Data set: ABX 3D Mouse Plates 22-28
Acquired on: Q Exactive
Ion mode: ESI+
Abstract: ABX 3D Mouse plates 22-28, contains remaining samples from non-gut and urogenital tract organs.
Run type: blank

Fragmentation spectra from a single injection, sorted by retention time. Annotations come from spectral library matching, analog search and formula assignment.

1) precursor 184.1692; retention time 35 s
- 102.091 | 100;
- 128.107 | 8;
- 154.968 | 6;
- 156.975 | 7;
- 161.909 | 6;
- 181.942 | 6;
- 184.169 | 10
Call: Ion C11H22NO+, likely [M+H]+ of C11H21NO; structure open. Estimated probability 0.95.
Peak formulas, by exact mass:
- 102.091 C5H12NO+
- 128.107 C7H14NO+
- 184.169 precursor

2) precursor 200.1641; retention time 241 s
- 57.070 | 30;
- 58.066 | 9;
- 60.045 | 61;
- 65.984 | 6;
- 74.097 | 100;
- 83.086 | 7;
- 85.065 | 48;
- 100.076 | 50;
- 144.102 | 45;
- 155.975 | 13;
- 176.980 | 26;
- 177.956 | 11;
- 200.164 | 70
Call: Ion formula C11H22NO2+; adduct and structure open. Estimated probability 0.99.
Peak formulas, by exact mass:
- 57.070 C4H9+
- 58.066 C3H8N+
- 60.045 C2H6NO+
- 74.097 C4H12N+
- 83.086 C6H11+
- 85.065 C5H9O+
- 100.076 C5H10NO+
- 144.102 C7H14NO2+
- 200.164 precursor

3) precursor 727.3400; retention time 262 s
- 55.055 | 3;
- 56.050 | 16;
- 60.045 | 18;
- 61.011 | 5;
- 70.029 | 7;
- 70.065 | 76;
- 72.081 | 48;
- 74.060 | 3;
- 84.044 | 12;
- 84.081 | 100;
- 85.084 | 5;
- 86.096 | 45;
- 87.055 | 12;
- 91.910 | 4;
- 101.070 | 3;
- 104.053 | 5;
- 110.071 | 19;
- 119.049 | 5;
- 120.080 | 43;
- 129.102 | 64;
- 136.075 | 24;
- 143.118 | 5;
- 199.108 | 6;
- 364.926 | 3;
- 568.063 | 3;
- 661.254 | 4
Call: The ion is best explained as C30H55N4O14S+.
Peak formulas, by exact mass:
- 56.050 C3H6N+
- 60.045 C2H6NO+
- 61.011 C2H5S+
- 70.029 C3H4NO+
- 70.065 C4H8N+
- 72.081 C4H10N+
- 84.044 C4H6NO+
- 84.081 C5H10N+
- 86.096 C5H12N+
- 87.055 C3H7N2O+
- 104.053 C4H10NS+
- 110.071 C5H8N3+
- 119.049 C8H7O+
- 120.080 C8H10N+
- 129.102 C6H13N2O+
- 136.075 C8H10NO+
- 143.118 C7H15N2O+
- 199.108 C9H15N2O3+

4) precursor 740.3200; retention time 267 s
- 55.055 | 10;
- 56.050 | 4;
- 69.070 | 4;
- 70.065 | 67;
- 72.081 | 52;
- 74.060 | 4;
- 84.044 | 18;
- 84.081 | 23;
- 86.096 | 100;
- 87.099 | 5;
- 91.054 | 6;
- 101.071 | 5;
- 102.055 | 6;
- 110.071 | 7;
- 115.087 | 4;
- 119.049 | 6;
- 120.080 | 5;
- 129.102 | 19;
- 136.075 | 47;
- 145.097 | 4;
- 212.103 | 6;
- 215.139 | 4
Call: Ion C29H50N5O17+; neutral C29H49N5O17, RDBE 8; structure open.
Peak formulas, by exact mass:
- 55.055 C4H7+
- 69.070 C5H9+
- 70.065 C4H8N+
- 72.081 C4H10N+
- 84.044 C4H6NO+
- 84.081 C5H10N+
- 86.096 C5H12N+
- 91.054 C7H7+
- 101.071 C4H9N2O+
- 102.055 C4H8NO2+
- 110.071 C5H8N3+
- 115.087 C5H11N2O+
- 119.049 C8H7O+
- 120.080 C8H10N+
- 129.102 C6H13N2O+
- 136.075 C8H10NO+
- 212.103 C9H14N3O3+
- 215.139 C10H19N2O3+

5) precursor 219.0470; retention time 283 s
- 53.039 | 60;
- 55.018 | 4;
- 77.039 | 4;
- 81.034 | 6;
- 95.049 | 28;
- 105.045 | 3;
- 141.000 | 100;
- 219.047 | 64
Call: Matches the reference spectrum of Diphenylsulfone. Formula C12H10O2S, ion [M+H]+, structure O=S(=O)(c1ccccc1)c1ccccc1. Compound class: Benzenoids / Benzene and substituted derivatives.
Peak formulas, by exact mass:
- 53.039 C4H5+
- 55.018 C3H3O+
- 77.039 C6H5+ phenyl
- 81.034 C5H5O+
- 95.049 C6H7O+
- 141.000 C6H5O2S+ from *S(=O)(=O)c1ccccc1
- 219.047 precursor
